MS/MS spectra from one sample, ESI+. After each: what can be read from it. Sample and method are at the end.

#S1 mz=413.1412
mz: 136.0515, int: 2 = C8H8O2+•; mz: 140.0681, int: 16; mz: 181.0493, int: 17 = C9H9O4+; mz: 199.0964, int: 2 = C10H15O4+; mz: 225.1119, int: 2 = C12H17O4+; mz: 239.0916, int: 2 = C12H15O5+; mz: 246.1273, int: 5; mz: 250.0808, int: 8 = C11H15NaO5+•; mz: 251.0883, int: 12 = C11H16NaO5+; mz: 282.1436, int: 8; mz: 293.9849, int: 2; mz: 301.1447, int: 2; mz: 311.9958, int: 2; mz: 413.1409, int: 100 = precursor
Assignment: Ion C17H26NaO10+, likely [M+Na]+ of C17H26O10; structure open. Confidence 0.93. RT 0.7 min.
Possible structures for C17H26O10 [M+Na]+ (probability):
  50% COc1cc(CC(O)CO)cc(OC)c1OC1OC(CO)C(O)C(O)C1O
  50% none of these

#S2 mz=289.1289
mz: 123.0442, int: 18 = C7H7O2+; mz: 127.0394, int: 4 = C6H7O3+; mz: 135.0441, int: 13 = C8H7O2+; mz: 139.0388, int: 34 = C7H7O3+; mz: 151.0390, int: 4 = C8H7O3+; mz: 163.0390, int: 4 = C9H7O3+; mz: 165.0545, int: 5 = C9H9O3+; mz: 176.1182, int: 9 = C10H14N3+; mz: 198.0870, int: 4 = C8H12N3O3+; mz: 212.0705, int: 13 = C13H10NO2+; mz: 230.0809, int: 65 = C13H12NO3+; mz: 231.0844, int: 10; mz: 271.1183, int: 9 = C14H15N4O2+; mz: 289.1290, int: 100 = precursor
Assignment: Ion C14H17N4O3+, likely [M+H]+ of C14H16N4O3; structure open. Confidence 0.77. RT 0.7 min.

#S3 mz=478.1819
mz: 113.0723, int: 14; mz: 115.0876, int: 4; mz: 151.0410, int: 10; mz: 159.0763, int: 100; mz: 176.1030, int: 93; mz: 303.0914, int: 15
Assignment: Unassigned. RT 1.2 min.

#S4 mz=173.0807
mz: 81.0704, int: 69 = C6H9+; mz: 85.0652, int: 30 = C5H9O+; mz: 95.0859, int: 34 = C7H11+; mz: 97.0652, int: 87 = C6H9O+; mz: 100.1123, int: 49; mz: 109.0650, int: 82 = C7H9O+; mz: 111.0444, int: 29 = C6H7O2+; mz: 113.0599, int: 64 = C6H9O2+; mz: 127.0754, int: 58 = C7H11O2+; mz: 128.1434, int: 41; mz: 137.0598, int: 100 = C8H9O2+; mz: 139.0752, int: 38; mz: 155.1066, int: 47; mz: 173.0819, int: 29 = precursor
Assignment: Composition C8H13O4+; not identified further. Confidence 1.00. RT 1.2 min.

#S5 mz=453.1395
mz: 85.0290, int: 11 = C4H5O2+; mz: 123.0442, int: 46 = C7H7O2+; mz: 124.0489, int: 5; mz: 127.0405, int: 5; mz: 139.0389, int: 100 = C7H7O3+; mz: 140.0426, int: 7; mz: 147.0440, int: 13 = C9H7O2+; mz: 151.0409, int: 5; mz: 165.0545, int: 18 = C9H9O3+; mz: 207.0675, int: 4; mz: 223.0972, int: 4 = C12H15O4+; mz: 253.1041, int: 5; mz: 273.0799, int: 6 = C8H17O10+; mz: 291.0862, int: 21 = C15H15O6+
Assignment: Ion C21H25O11+, likely [M+H]+ of C21H24O11; structure open. Likely class: Flavonoids. Confidence 0.99. RT 1.5 min.
Possible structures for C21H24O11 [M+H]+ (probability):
  50% Catechin 7-O-glucopyranoside, OCC1OC(Oc2cc(O)c3c(c2)OC(c2ccc(O)c(O)c2)C(O)C3)C(O)C(O)C1O
  17% Catechin-5-O-glucoside, OCC1OC(Oc2cc(O)cc3c2CC(O)C(c2ccc(O)c(O)c2)O3)C(O)C(O)C1O
  7% Catechin 4'-O-glucopyranoside, OCC1OC(Oc2ccc(C3Oc4cc(O)cc(O)c4CC3O)cc2O)C(O)C(O)C1O
  5% Catechin 3'-glucoside, OCC1OC(Oc2cc(C3Oc4cc(O)cc(O)c4CC3O)ccc2O)C(O)C(O)C1O
  21% none of these

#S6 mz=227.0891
mz: 99.0444, int: 14 = C5H7O2+; mz: 109.0650, int: 14 = C7H9O+; mz: 109.1015, int: 13 = C8H13+; mz: 123.0806, int: 17; mz: 125.0598, int: 11 = C7H9O2+; mz: 125.0961, int: 24; mz: 149.0961, int: 11; mz: 151.0773, int: 10; mz: 151.1117, int: 12; mz: 165.0910, int: 13; mz: 167.0702, int: 25 = C9H11O3+; mz: 183.1017, int: 16; mz: 197.0419, int: 10 = C7H10NaO5+; mz: 227.0890, int: 100 = precursor
Assignment: Ion C9H16NaO5+, likely [M+Na]+ of C9H16O5; structure open. Another ion of the same compound would help confirm this. Confidence 0.91. RT 1.6 min.

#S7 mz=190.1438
mz: 88.0399, int: 24 = C3H6NO2+; mz: 95.0860, int: 31 = C7H11+; mz: 109.1014, int: 8 = C8H13+; mz: 112.1124, int: 66 = C7H14N+; mz: 126.1279, int: 10 = C8H16N+; mz: 130.1227, int: 100 = C7H16NO+; mz: 131.1262, int: 8; mz: 137.0961, int: 12 = C9H13O+; mz: 139.9820, int: 7; mz: 154.1227, int: 10 = C9H16NO+; mz: 167.9769, int: 13; mz: 172.1331, int: 50 = C9H18NO2+; mz: 173.1362, int: 6; mz: 190.1439, int: 29 = precursor
Assignment: Ion C9H20NO3+, likely [M+H]+ of C9H19NO3; structure open. Likely class: Carboxylic acids and derivatives. Confidence 1.00. RT 1.7 min.
Possible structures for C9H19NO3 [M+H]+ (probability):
  13% CCCCCC(O)C(N)CC(=O)O (in silico)
  87% none of these

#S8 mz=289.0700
mz: 123.0440, int: 54 = C7H7O2+; mz: 139.0387, int: 100 = C7H7O3+; mz: 147.0438, int: 18 = C9H7O2+; mz: 161.0594, int: 5 = C10H9O2+; mz: 165.0544, int: 18 = C9H9O3+; mz: 207.0648, int: 10 = C11H11O4+
Assignment: Composition C15H13O6+; not identified further. Likely class: Flavonoids. Confidence 0.99. RT 1.7 min.

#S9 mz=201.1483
mz: 81.0704, int: 22 = C6H9+; mz: 85.0653, int: 15 = C5H9O+; mz: 93.0703, int: 31 = C7H9+; mz: 95.0860, int: 54 = C7H11+; mz: 97.0652, int: 100 = C6H9O+; mz: 99.0808, int: 87 = C6H11O+; mz: 105.0702, int: 10; mz: 107.0858, int: 11 = C8H11+; mz: 111.0807, int: 13 = C7H11O+; mz: 137.1324, int: 19 = C10H17+; mz: 147.1167, int: 12; mz: 153.1273, int: 15; mz: 165.1273, int: 20 = C11H17O+; mz: 183.1379, int: 66 = C11H19O2+
Assignment: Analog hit: 3-hydroxylauric acid | CCCCCCCCCC(O)CC(=O)O | [M+H-H2O]+ | delta +1.9793 | +O -CH2. That gives C11H21O3+. The link is tentative. RT 1.9 min.

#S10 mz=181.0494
mz: 85.0289, int: 6 = C4H5O2+; mz: 95.0496, int: 23 = C6H7O+; mz: 97.0652, int: 5 = C6H9O+; mz: 110.0366, int: 4 = C6H6O2+•; mz: 121.1013, int: 5; mz: 123.0442, int: 32 = C7H7O2+; mz: 123.0805, int: 5; mz: 125.0598, int: 5 = C7H9O2+; mz: 135.0805, int: 4; mz: 137.0597, int: 4 = C8H9O2+; mz: 140.0467, int: 7 = C7H8O3+•; mz: 155.0701, int: 12; mz: 171.0650, int: 20; mz: 181.0494, int: 100 = precursor
Assignment: Composition C9H9O4+; not identified further. Possibly formed in the source. Confidence 1.00. RT 2.4 min.

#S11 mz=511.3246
mz: 181.0495, int: 59 = C9H9O4+; mz: 182.0530, int: 7; mz: 267.1565, int: 100 = C13H24NaO4+; mz: 268.1599, int: 17
Assignment: Composition C26H48NaO8+; not identified further. Confidence 0.98. RT 2.6 min.

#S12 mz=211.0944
mz: 98.9845, int: 89; mz: 99.0444, int: 77 = C5H7O2+; mz: 107.0858, int: 43 = C8H11+; mz: 109.0650, int: 46 = C7H9O+; mz: 109.1014, int: 42 = C8H13+; mz: 133.1012, int: 42; mz: 135.0804, int: 46; mz: 149.0597, int: 37; mz: 153.0909, int: 100; mz: 166.1225, int: 40; mz: 167.0701, int: 51; mz: 179.0703, int: 43; mz: 193.1218, int: 40; mz: 211.0944, int: 72 = precursor
Assignment: Ion C9H16NaO4+, likely [M+Na]+ of C9H16O4; structure open. Likely class: Fatty Acyls. Another ion of the same compound would help confirm this. Confidence 0.91. RT 2.8 min.

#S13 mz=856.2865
mz: 151.0390, int: 37 = C8H7O3+; mz: 169.0495, int: 6 = C8H9O4+; mz: 181.0495, int: 100 = C9H9O4+; mz: 182.0528, int: 10; mz: 185.0806, int: 8 = C9H13O4+; mz: 199.0600, int: 8 = C9H11O5+; mz: 313.0910, int: 5 = C14H17O8+; mz: 325.0917, int: 5 = C15H17O8+; mz: 343.1020, int: 5 = C15H19O9+
Assignment: Ion C38H50NO21+, likely [M+NH4]+ of C38H46O21; structure open. Confidence 0.98. RT 2.9 min.
Possible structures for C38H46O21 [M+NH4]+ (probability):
  11% COc1cc(C(=O)OCC2OC(Oc3cc(OC)c(OC)c(OC)c3)C(O)C(O)C2O)ccc1OC1OC(COC(=O)c2cc(OC)c(O)c(OC)c2)C(O)C(O)C1O (in silico)
  89% none of these

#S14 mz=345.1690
mz: 99.0444, int: 7 = C5H7O2+; mz: 107.0495, int: 6 = C7H7O+; mz: 127.0754, int: 6 = C7H11O2+; mz: 131.0492, int: 13 = C9H7O+; mz: 133.0648, int: 21 = C9H9O+; mz: 135.0804, int: 9; mz: 137.0597, int: 100 = C8H9O2+; mz: 138.0630, int: 9; mz: 151.0753, int: 7 = C9H11O2+; mz: 163.0752, int: 43 = C10H11O2+; mz: 164.0786, int: 6; mz: 181.0495, int: 9 = C9H9O4+; mz: 182.0528, int: 9; mz: 293.2104, int: 6
Assignment: Composition C20H25O5+; not identified further. Confidence 1.00. RT 2.9 min.

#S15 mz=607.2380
mz: 155.0702, int: 4 = C8H11O3+; mz: 181.0494, int: 100 = C9H9O4+; mz: 182.0529, int: 11; mz: 193.0858, int: 5 = C11H13O3+; mz: 199.0600, int: 7 = C9H11O5+; mz: 265.1432, int: 25 = C15H21O4+; mz: 266.1465, int: 5; mz: 325.0918, int: 6 = C15H17O8+
Assignment: Composition C30H39O13+; not identified further. Confidence 0.98. RT 3.0 min.

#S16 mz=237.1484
mz: 93.0703, int: 25 = C7H9+; mz: 95.0496, int: 28 = C6H7O+; mz: 99.0808, int: 24 = C6H11O+; mz: 107.0858, int: 27 = C8H11+; mz: 109.0651, int: 35 = C7H9O+; mz: 123.0806, int: 25; mz: 139.0753, int: 43 = C8H11O2+; mz: 141.0908, int: 24 = C8H13O2+; mz: 149.0961, int: 26; mz: 151.0752, int: 33 = C9H11O2+; mz: 153.0909, int: 29; mz: 193.0837, int: 31; mz: 219.1376, int: 43 = C14H19O2+; mz: 237.1504, int: 100 = precursor
Assignment: Ion C14H21O3+, likely [M+H]+ of C14H20O3; structure open. Confidence 0.80. RT 3.2 min.
Possible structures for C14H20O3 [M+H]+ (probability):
  10% CC(=O)C=C(C)C12OOC(C=C1C)CC2(C)C
  90% none of these

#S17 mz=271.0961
mz: 81.0705, int: 12 = C6H9+; mz: 95.0861, int: 12; mz: 99.0445, int: 11 = C5H7O2+; mz: 107.0496, int: 16 = C7H7O+; mz: 119.0493, int: 12 = C8H7O+; mz: 153.0700, int: 12 = C12H9+; mz: 155.0855, int: 12 = C12H11+; mz: 165.0698, int: 42 = C13H9+; mz: 183.0804, int: 43 = C13H11O+; mz: 193.0672, int: 16; mz: 211.0753, int: 51 = C14H11O2+; mz: 212.0799, int: 13; mz: 221.0594, int: 16 = C15H9O2+; mz: 271.0961, int: 100 = precursor
Assignment: Composition C16H15O4+; not identified further. Likely class: Stilbenes. Confidence 1.00. RT 3.4 min.

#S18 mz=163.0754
mz: 95.0496, int: 4 = C6H7O+; mz: 105.0338, int: 100 = C7H5O+; mz: 106.0371, int: 9; mz: 131.0491, int: 12 = C9H7O+; mz: 163.0752, int: 34 = precursor
Assignment: Composition C10H11O2+; not identified further. Possibly formed in the source. Confidence 1.00. RT 3.9 min.

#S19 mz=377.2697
mz: 81.0705, int: 51 = C6H9+; mz: 93.0704, int: 55 = C7H9+; mz: 95.0859, int: 61 = C7H11+; mz: 99.0445, int: 55 = C5H7O2+; mz: 107.0858, int: 66 = C8H11+; mz: 109.0651, int: 58 = C7H9O+; mz: 109.1015, int: 50 = C8H13+; mz: 121.1013, int: 59; mz: 123.0806, int: 59; mz: 125.0961, int: 100; mz: 127.1118, int: 63 = C8H15O+; mz: 133.1012, int: 50; mz: 149.0960, int: 51; mz: 209.1168, int: 48 = C12H17O3+
Assignment: Level 4: C23H37O4+. RT 4.1 min.

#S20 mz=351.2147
mz: 81.0704, int: 7 = C6H9+; mz: 85.0653, int: 6 = C5H9O+; mz: 93.0703, int: 10 = C7H9+; mz: 95.0859, int: 10 = C7H11+; mz: 99.0444, int: 8 = C5H7O2+; mz: 107.0859, int: 11 = C8H11+; mz: 109.0650, int: 7 = C7H9O+; mz: 109.1015, int: 7 = C8H13+; mz: 111.0807, int: 6 = C7H11O+; mz: 123.0806, int: 9; mz: 125.0962, int: 10; mz: 165.0906, int: 6 = C10H13O2+; mz: 333.2109, int: 7; mz: 351.2140, int: 100 = precursor
Assignment: Tentative composition C20H31O5+. Confidence 0.75. RT 4.2 min.

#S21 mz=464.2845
mz: 97.1016, int: 33 = C7H13+; mz: 99.0444, int: 21 = C5H7O2+; mz: 107.0859, int: 27 = C8H11+; mz: 121.1013, int: 25; mz: 125.0962, int: 58; mz: 139.1116, int: 28 = C9H15O+; mz: 189.1120, int: 47 = C9H17O4+; mz: 203.1306, int: 37 = C13H17NO+•; mz: 227.1273, int: 42 = C12H19O4+; mz: 241.1431, int: 55 = C13H21O4+; mz: 245.1379, int: 100 = C12H21O5+; mz: 249.1096, int: 51; mz: 259.1536, int: 52 = C13H23O5+; mz: 429.2480, int: 48 = C22H37O8+
Assignment: Composition C22H42NO9+; not identified further. Likely class: Glycerolipids. Confidence 1.00. RT 4.2 min.

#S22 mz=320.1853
mz: 81.0704, int: 13 = C6H9+; mz: 93.0703, int: 20 = C7H9+; mz: 95.0497, int: 11 = C6H7O+; mz: 95.0860, int: 50 = C7H11+; mz: 99.0809, int: 11 = C6H11O+; mz: 107.0859, int: 16 = C8H11+; mz: 109.0652, int: 13 = C7H9O+; mz: 109.1015, int: 26 = C8H13+; mz: 119.0857, int: 22 = C9H11+; mz: 120.0810, int: 42 = C8H10N+; mz: 137.0961, int: 23 = C9H13O+; mz: 155.1066, int: 100 = C9H15O2+; mz: 156.1100, int: 13; mz: 166.0861, int: 35 = C9H12NO2+
Assignment: Ion C18H26NO4+, likely [M+H]+ of C18H25NO4; structure open. Confidence 0.96. RT 4.4 min.

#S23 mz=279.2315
mz: 81.0704, int: 94 = C6H9+; mz: 93.0703, int: 64 = C7H9+; mz: 95.0859, int: 100 = C7H11+; mz: 99.0808, int: 48 = C6H11O+; mz: 107.0858, int: 63 = C8H11+; mz: 109.0651, int: 86 = C7H9O+; mz: 109.1014, int: 70 = C8H13+; mz: 111.0806, int: 45 = C7H11O+; mz: 119.0857, int: 39 = C9H11+; mz: 121.1013, int: 61; mz: 125.0598, int: 54; mz: 127.1118, int: 69; mz: 135.1168, int: 49 = C10H15+; mz: 151.1116, int: 39 = C10H15O+
Assignment: [M+H]+ of C18H30O2. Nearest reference: FA 18:3; the fit is partial. Double-bond position and branching are not determined. RT 4.6 min.

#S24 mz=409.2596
mz: 81.0705, int: 13 = C6H9+; mz: 93.0703, int: 12 = C7H9+; mz: 95.0497, int: 11 = C6H7O+; mz: 95.0860, int: 20 = C7H11+; mz: 99.0445, int: 22 = C5H7O2+; mz: 107.0858, int: 18 = C8H11+; mz: 109.0651, int: 12 = C7H9O+; mz: 109.1015, int: 14 = C8H13+; mz: 121.1014, int: 11; mz: 123.0806, int: 13; mz: 125.0960, int: 14; mz: 205.1253, int: 10; mz: 223.1324, int: 11 = C13H19O3+; mz: 409.2581, int: 100 = precursor
Assignment: Formula C23H36O6 ([M+H]+), rings plus double bonds: 6. No structure assigned. RT 4.6 min.

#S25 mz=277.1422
mz: 81.0705, int: 36 = C6H9+; mz: 91.0548, int: 27 = C7H7+; mz: 93.0703, int: 38 = C7H9+; mz: 95.0860, int: 45 = C7H11+; mz: 105.0702, int: 31 = C8H9+; mz: 107.0858, int: 38 = C8H11+; mz: 109.0652, int: 22 = C7H9O+; mz: 109.1014, int: 29 = C8H13+; mz: 121.1012, int: 39; mz: 133.1011, int: 26; mz: 135.1169, int: 25 = C10H15+; mz: 149.1325, int: 22 = C11H17+; mz: 233.1331, int: 22; mz: 277.1453, int: 100 = precursor
Assignment: Formula only (level 4): C16H20O4, [M+H]+. RT 4.7 min.

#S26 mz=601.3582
mz: 81.0695, int: 20 = C6H9+; mz: 83.0851, int: 17 = C6H11+; mz: 95.0859, int: 15 = C7H11+; mz: 97.1016, int: 43 = C7H13+; mz: 107.0858, int: 23 = C8H11+; mz: 109.1015, int: 16 = C8H13+; mz: 123.1169, int: 17 = C9H15+; mz: 125.0962, int: 71; mz: 189.1121, int: 64 = C9H17O4+; mz: 227.1275, int: 100 = C12H19O4+; mz: 397.2214, int: 40 = C21H33O7+; mz: 413.2545, int: 26 = C22H37O7+; mz: 415.2319, int: 32 = C21H35O8+; mz: 583.3476, int: 15 = C31H51O10+
Assignment: Composition C31H53O11+; not identified further. Another ion of the same compound would help confirm this. Confidence 0.96. RT 5.1 min.

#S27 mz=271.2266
mz: 81.0704, int: 72 = C6H9+; mz: 83.0861, int: 61 = C6H11+; mz: 95.0860, int: 100 = C7H11+; mz: 97.1016, int: 55 = C7H13+; mz: 109.1014, int: 68 = C8H13+; mz: 111.1170, int: 30 = C8H15+; mz: 119.0856, int: 31 = C9H11+; mz: 121.1013, int: 33; mz: 123.1169, int: 34 = C9H15+; mz: 133.1012, int: 40; mz: 135.1167, int: 39 = C10H15+; mz: 147.1167, int: 31 = C11H15+; mz: 217.1949, int: 83 = C16H25+; mz: 235.2054, int: 50 = C16H27O+
Assignment: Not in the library, but it fragments like 8-hydroxy-8-(3-octyloxiran-2-yl)octanoic acid (CCCCCCCCC1OC1C(O)CCCCCCC(=O)O) offset by -44.0262 = -C2H4O. Formula C16H30O3, [M+H]+. The scaffold is a hypothesis. RT 5.2 min.

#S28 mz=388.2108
mz: 81.0705, int: 5 = C6H9+; mz: 93.0704, int: 4 = C7H9+; mz: 95.0860, int: 6 = C7H11+; mz: 105.0338, int: 28 = C7H5O+; mz: 107.0858, int: 6 = C8H11+; mz: 109.1015, int: 5 = C8H13+; mz: 163.0752, int: 100 = C10H11O2+; mz: 164.0786, int: 10
Assignment: Composition C22H30NO5+; not identified further. Confidence 0.98. RT 5.3 min.

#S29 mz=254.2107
mz: 81.0704, int: 18 = C6H9+; mz: 83.0496, int: 12 = C5H7O+; mz: 83.0861, int: 17 = C6H11+; mz: 95.0859, int: 87 = C7H11+; mz: 97.1016, int: 18 = C7H13+; mz: 107.0858, int: 13 = C8H11+; mz: 109.1014, int: 14 = C8H13+; mz: 111.0443, int: 24 = C6H7O2+; mz: 112.1123, int: 13 = C7H14N+; mz: 140.1069, int: 59 = C8H14NO+; mz: 224.2007, int: 24 = C14H26NO+; mz: 226.2163, int: 12 = C14H28NO+; mz: 236.2005, int: 45 = C15H26NO+; mz: 254.2112, int: 100 = precursor
Assignment: Composition C15H28NO2+; not identified further. Confidence 0.93. RT 5.3 min.

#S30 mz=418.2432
mz: 89.0602, int: 10 = C4H9O2+; mz: 123.0077, int: 14; mz: 141.0182, int: 51 = C6H5O4+; mz: 159.0287, int: 43 = C6H7O5+; mz: 169.0130, int: 50 = C7H5O5+; mz: 187.0236, int: 100 = C7H7O6+; mz: 188.0269, int: 8; mz: 215.0184, int: 51 = C8H7O7+; mz: 216.0219, int: 5; mz: 225.0758, int: 6 = C11H13O5+; mz: 243.0861, int: 12 = C11H15O6+; mz: 271.0809, int: 35; mz: 272.0841, int: 5; mz: 299.1483, int: 9 = C15H23O6+
Assignment: Ion C20H36NO8+, likely [M+NH4]+ of C20H32O8; structure open. Likely class: Carboxylic acids and derivatives. Confidence 0.97. RT 5.4 min.

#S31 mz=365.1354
mz: 81.0705, int: 4 = C6H9+; mz: 85.1018, int: 8 = C6H13+; mz: 87.0446, int: 3 = C4H7O2+; mz: 89.0602, int: 29; mz: 93.0705, int: 3 = C7H9+; mz: 95.0861, int: 5 = C7H11+; mz: 99.0808, int: 3 = C6H11O+; mz: 109.1014, int: 3 = C8H13+; mz: 121.1013, int: 3; mz: 133.0860, int: 15; mz: 177.1142, int: 3; mz: 222.1851, int: 7; mz: 243.0989, int: 3 = C13H16NaO3+; mz: 365.1358, int: 100 = precursor
Assignment: Ion C20H22NaO5+, likely [M+Na]+ of C20H22O5; structure open. Confidence 0.91. RT 5.5 min.

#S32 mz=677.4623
mz: 81.0704, int: 72 = C6H9+; mz: 83.0861, int: 49 = C6H11+; mz: 93.0703, int: 52 = C7H9+; mz: 95.0860, int: 94 = C7H11+; mz: 97.1016, int: 52 = C7H13+; mz: 107.0858, int: 100 = C8H11+; mz: 109.1014, int: 95 = C8H13+; mz: 119.0857, int: 52 = C9H11+; mz: 121.1014, int: 61; mz: 125.0962, int: 68; mz: 133.1011, int: 52; mz: 147.1168, int: 51 = C11H15+; mz: 184.0733, int: 81 = C9H12O4+•; mz: 435.3249, int: 75
Assignment: Level 4: C39H65O9+. RT 5.6 min.

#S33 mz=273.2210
mz: 95.0859, int: 2 = C7H11+; mz: 97.0652, int: 4 = C6H9O+; mz: 107.0858, int: 1 = C8H11+; mz: 109.1014, int: 2 = C8H13+; mz: 111.0807, int: 3 = C7H11O+; mz: 121.0649, int: 2 = C8H9O+; mz: 135.0804, int: 4; mz: 145.1011, int: 3 = C11H13+; mz: 149.0959, int: 2; mz: 163.1115, int: 2 = C11H15O+; mz: 201.1636, int: 11 = C15H21+; mz: 202.1670, int: 2; mz: 258.1974, int: 4 = C18H26O+•; mz: 273.2209, int: 100 = precursor
Assignment: Ion C19H29O+, likely [M+H]+ of C19H28O; structure open. Confidence 0.91. RT 5.8 min.

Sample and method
Source given for the study: drinking fountain
Mass spectrometer: Q Exactive
Preparation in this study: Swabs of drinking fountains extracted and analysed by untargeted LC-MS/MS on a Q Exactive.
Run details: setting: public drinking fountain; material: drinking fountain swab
Project: Wide MS Course Human Habitat Group 5
